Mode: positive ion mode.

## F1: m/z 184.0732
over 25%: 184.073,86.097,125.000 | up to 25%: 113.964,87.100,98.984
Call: Phosphocholine, C5H15NO4P, [M]+, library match (level 2). SMILES O=P(O)(O)OCC[N+](C)(C)C. (Organic nitrogen compounds / Organonitrogen compounds). Retention time: 0.4 min.
Peak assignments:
- 86.097 = C5H12N+ loss of H3PO4
- 98.984 = H4O4P+ loss of C5H11N
- 125.000 = C2H6O4P+ loss of C3H9N
- 184.073 = precursor

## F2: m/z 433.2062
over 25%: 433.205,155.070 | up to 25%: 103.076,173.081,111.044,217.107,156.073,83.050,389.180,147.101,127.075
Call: C18H34NaO10+; most likely C18H34O10 as [M+Na]+. No structure assigned. This ion alone may not settle the call. Confidence 0.91. Retention time: 2.7 min.
Peak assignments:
- 83.050 = C5H7O+
- 103.076 = C5H11O2+
- 111.044 = C6H7O2+
- 127.075 = C7H11O2+
- 147.101 = C7H15O3+
- 433.205 = precursor

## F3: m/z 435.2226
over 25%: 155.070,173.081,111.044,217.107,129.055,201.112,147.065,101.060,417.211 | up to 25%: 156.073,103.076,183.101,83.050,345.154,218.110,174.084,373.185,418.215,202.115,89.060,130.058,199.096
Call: C20H35O10+; most likely C20H34O10 as [M+H]+. No structure assigned. Likely class: Carboxylic acids and derivatives. Confidence 0.93. Retention time: 3.8 min.
Peak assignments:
- 83.050 = C5H7O+
- 89.060 = C4H9O2+
- 101.060 = C5H9O2+
- 103.076 = C5H11O2+
- 111.044 = C6H7O2+
- 129.055 = C6H9O3+
- 147.065 = C6H11O4+
- 183.101 = C10H15O3+
- 199.096 = C10H15O4+
- 201.112 = C10H17O4+
- 217.107 = C10H17O5+
- 345.154 = C16H25O8+ loss of C4H10O2
- 373.185 = C18H29O8+ loss of C2H6O2
- 417.211 = C20H33O9+ loss of H2O

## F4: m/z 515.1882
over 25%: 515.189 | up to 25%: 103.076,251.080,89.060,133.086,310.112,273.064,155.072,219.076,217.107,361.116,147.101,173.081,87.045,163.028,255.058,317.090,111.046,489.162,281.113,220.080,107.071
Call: C22H36KO11+; most likely C22H36O11 as [M+K]+. No structure assigned. Likely class: Carboxylic acids and derivatives. This ion alone may not settle the call. Confidence 0.92. Retention time: 4.2 min.
Peak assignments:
- 87.045 = C4H7O2+
- 89.060 = C4H9O2+
- 103.076 = C5H11O2+
- 107.071 = C4H11O3+
- 111.046 = C6H7O2+
- 147.101 = C7H15O3+
- 217.107 = C10H17O5+
- 255.058 = C17H12K+
- 317.090 = C13H17O9+
- 361.116 = C15H21O10+
- 515.189 = precursor

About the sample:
Sample origin: Homo sapiens
MS platform: Q Exactive
Preparation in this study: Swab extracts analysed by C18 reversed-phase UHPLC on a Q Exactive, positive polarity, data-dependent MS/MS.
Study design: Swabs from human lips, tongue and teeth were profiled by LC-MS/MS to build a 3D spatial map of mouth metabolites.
Material: mouth swab
Method: C18 RP-UHPLC, Q Exactive, positive mode
Project: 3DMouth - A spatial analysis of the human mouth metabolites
